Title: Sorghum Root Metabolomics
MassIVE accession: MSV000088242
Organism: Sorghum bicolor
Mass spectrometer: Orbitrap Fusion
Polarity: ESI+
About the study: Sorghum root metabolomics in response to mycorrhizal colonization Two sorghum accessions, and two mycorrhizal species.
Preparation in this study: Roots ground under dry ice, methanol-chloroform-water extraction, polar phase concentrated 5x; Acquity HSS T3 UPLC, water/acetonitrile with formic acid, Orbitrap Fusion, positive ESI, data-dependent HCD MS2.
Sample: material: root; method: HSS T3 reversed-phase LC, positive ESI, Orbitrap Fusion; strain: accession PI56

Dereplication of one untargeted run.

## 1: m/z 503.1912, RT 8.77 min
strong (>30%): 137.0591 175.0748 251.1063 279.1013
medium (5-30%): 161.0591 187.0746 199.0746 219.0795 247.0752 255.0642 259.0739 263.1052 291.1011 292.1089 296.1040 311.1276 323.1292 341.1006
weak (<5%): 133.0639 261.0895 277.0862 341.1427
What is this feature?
Fragments: 251.1063 C17H15O2+, 137.0591 C8H9O2+. Composition C26H31O10+; not identified further.

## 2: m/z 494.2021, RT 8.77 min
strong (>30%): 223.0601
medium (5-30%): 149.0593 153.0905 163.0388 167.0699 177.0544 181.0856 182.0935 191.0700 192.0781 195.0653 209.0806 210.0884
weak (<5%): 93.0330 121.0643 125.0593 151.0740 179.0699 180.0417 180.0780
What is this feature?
Main product ions: 223.0601 C11H11O5+, 209.0806 C11H13O4+, 177.0544 C10H9O3+, 149.0593 C9H9O2+. Likely formula C24H28O10 ([M+NH4]+, ion C24H32NO10+).
Possible structures for C24H28O10 [M+NH4]+ (probability): COc1cc(C(=O)C(COC(C)=O)Oc2c(OC)cc(C)cc2OC)cc(OC)c1OC(C)=O: 8% | COc1cc(C(OC(C)=O)C(C)Oc2c(OC)cc(C=CC(=O)O)cc2OC)cc(OC)c1O (in silico): 4% | something else: 88%

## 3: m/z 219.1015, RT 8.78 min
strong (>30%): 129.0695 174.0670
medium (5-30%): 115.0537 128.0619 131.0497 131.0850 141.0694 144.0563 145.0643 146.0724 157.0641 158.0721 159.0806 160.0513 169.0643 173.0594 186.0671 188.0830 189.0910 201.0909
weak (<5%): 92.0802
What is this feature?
Peaks explained: 141.0694 C11H9+, 129.0695 C10H9+. Composition C13H15O3+; not identified further.

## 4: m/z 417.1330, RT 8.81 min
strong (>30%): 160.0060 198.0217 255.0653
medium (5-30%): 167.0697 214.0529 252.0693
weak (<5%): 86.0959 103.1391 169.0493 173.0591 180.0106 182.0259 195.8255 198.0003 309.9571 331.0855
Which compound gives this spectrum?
Not annotated.

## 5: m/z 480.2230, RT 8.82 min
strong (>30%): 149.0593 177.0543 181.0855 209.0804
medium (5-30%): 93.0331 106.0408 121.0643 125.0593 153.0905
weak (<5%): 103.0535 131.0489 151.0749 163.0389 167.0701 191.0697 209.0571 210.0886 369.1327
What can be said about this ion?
Fragments: 209.0804 C11H13O4+, 177.0543 C10H9O3+, 149.0593 C9H9O2+. Likely formula C24H30O9 ([M+NH4]+, ion C24H34NO9+).

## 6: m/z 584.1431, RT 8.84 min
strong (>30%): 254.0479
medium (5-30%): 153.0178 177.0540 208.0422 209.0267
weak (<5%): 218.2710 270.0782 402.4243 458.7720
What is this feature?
No confident match or formula.

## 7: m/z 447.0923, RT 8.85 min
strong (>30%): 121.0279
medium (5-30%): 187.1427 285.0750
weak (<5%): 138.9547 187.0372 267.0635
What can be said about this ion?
Main product ions: 285.0750 C16H13O5+, 267.0635 C16H11O4+, 121.0279 C7H5O2+. Best ion formula, uncertain: C21H19O11+.

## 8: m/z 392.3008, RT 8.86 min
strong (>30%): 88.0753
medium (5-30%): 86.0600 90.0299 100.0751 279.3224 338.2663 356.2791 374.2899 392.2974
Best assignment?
Main product ions: 356.2791 C20H38NO4+, 100.0751 C5H10NO+, 88.0753 C4H10NO+, 86.0600 C4H8NO+. Likely formula C20H41NO6 ([M+H]+, ion C20H42NO6+).

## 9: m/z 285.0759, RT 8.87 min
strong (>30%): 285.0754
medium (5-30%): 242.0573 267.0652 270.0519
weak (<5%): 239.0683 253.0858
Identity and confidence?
Composition C16H13O5+; not identified further. Possibly formed in the source.

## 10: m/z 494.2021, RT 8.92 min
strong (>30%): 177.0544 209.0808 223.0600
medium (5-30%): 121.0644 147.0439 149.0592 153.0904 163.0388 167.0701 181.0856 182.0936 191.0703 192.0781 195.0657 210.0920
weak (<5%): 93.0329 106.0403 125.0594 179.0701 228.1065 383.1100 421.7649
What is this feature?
Fragments: 223.0600 C11H11O5+, 209.0808 C11H13O4+, 181.0856 C10H13O3+, 177.0544 C10H9O3+. Likely formula C24H28O10 ([M+NH4]+, ion C24H32NO10+).
Possible structures for C24H28O10 [M+NH4]+ (probability): COc1cc(C(=O)C(COC(C)=O)Oc2c(OC)cc(C)cc2OC)cc(OC)c1OC(C)=O: 8% | COc1cc(C(OC(C)=O)C(C)Oc2c(OC)cc(C=CC(=O)O)cc2OC)cc(OC)c1O (in silico): 4% | something else: 88%

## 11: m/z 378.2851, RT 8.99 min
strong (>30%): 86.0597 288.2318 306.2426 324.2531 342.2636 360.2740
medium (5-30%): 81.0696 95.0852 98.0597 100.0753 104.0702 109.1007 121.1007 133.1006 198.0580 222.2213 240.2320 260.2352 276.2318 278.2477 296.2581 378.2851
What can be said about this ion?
Assigned ions: 342.2636 C19H36NO4+, 324.2531 C19H34NO3+, 306.2426 C19H32NO2+, 86.0597 C4H8NO+. Composition C19H40NO6+; not identified further.

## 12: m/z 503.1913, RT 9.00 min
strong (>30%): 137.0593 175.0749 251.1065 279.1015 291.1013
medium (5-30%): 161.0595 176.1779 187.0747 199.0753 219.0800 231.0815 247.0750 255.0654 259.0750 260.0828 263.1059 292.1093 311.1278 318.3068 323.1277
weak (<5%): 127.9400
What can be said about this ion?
Fragment formulas: 251.1065 C17H15O2+, 175.0749 C11H11O2+, 137.0593 C8H9O2+. Composition C26H31O10+; not identified further.

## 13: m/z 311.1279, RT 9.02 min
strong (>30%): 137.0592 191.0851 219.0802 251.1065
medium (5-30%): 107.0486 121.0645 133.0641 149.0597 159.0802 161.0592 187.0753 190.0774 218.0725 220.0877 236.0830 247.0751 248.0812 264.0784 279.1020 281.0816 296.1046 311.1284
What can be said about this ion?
Main product ions: 251.1065 C17H15O2+, 219.0802 C16H11O+, 137.0592 C8H9O2+. Composition C19H19O4+; not identified further.

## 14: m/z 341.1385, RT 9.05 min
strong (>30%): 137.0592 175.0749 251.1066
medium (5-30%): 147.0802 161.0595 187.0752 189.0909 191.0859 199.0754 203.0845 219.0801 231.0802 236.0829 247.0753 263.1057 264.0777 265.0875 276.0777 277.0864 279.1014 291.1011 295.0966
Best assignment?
Peaks explained: 251.1066 C17H15O2+, 231.0802 C17H11O+, 219.0801 C16H11O+, 187.0752 C12H11O2+, 175.0749 C11H11O2+, 137.0592 C8H9O2+. Composition C20H21O5+; not identified further.
Possible structures for C20H22O6 [M+H-H2O]+ (probability): Dehydrodiconiferyl alcohol, COc1cc(C2Oc3c(OC)cc(C=CCO)cc3C2CO)ccc1O: 9% | COc1cc(C2Oc3cc(C=CCO)cc(OC)c3C2CO)ccc1O: 3% | something else: 88%

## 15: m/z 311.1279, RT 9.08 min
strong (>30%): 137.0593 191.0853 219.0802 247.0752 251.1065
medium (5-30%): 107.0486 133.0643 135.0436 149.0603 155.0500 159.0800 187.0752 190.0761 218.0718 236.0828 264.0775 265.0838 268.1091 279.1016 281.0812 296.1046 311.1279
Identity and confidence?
Fragment formulas: 251.1065 C17H15O2+, 219.0802 C16H11O+, 137.0593 C8H9O2+. Composition C19H19O4+; not identified further.

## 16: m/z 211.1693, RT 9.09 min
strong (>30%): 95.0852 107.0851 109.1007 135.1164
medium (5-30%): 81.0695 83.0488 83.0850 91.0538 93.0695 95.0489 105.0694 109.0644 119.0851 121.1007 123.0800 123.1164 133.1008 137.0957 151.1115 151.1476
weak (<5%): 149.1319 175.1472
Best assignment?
Assigned ions: 135.1164 C10H15+, 133.1008 C10H13+, 109.1007 C8H13+, 107.0851 C8H11+, 95.0852 C7H11+, 81.0695 C6H9+. Composition C13H23O2+; not identified further.

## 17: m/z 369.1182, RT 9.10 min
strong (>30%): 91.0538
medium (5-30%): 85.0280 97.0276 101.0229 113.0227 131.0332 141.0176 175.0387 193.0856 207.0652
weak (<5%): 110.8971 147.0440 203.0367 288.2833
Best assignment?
Main product ions: 207.0652 C11H11O4+, 175.0387 C10H7O3+, 141.0176 C6H5O4+, 91.0538 C7H7+. Composition C17H21O9+; not identified further. Likely class: Organooxygen compounds.

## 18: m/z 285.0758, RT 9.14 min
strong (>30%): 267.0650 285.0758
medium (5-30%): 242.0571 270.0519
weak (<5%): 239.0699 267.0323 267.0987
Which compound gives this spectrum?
Fragments: 267.0650 C16H11O4+, 239.0699 C15H11O3+. Likely formula C16H12O5 ([M+H]+, ion C16H13O5+).

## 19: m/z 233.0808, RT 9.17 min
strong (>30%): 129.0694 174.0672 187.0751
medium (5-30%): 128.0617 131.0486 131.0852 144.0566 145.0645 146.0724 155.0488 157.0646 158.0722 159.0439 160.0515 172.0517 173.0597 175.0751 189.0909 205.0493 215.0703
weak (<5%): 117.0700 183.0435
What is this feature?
Main product ions: 187.0751 C12H11O2+, 175.0751 C11H11O2+, 155.0488 C11H7O+, 129.0694 C10H9+. Likely formula C13H12O4 ([M+H]+, ion C13H13O4+).

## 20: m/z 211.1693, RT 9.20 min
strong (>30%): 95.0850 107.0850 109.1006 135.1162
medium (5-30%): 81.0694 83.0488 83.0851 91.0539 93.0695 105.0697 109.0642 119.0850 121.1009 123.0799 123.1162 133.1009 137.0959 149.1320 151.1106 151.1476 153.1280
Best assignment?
Fragments: 135.1162 C10H15+, 109.1006 C8H13+, 95.0850 C7H11+. Composition C13H23O2+; not identified further.
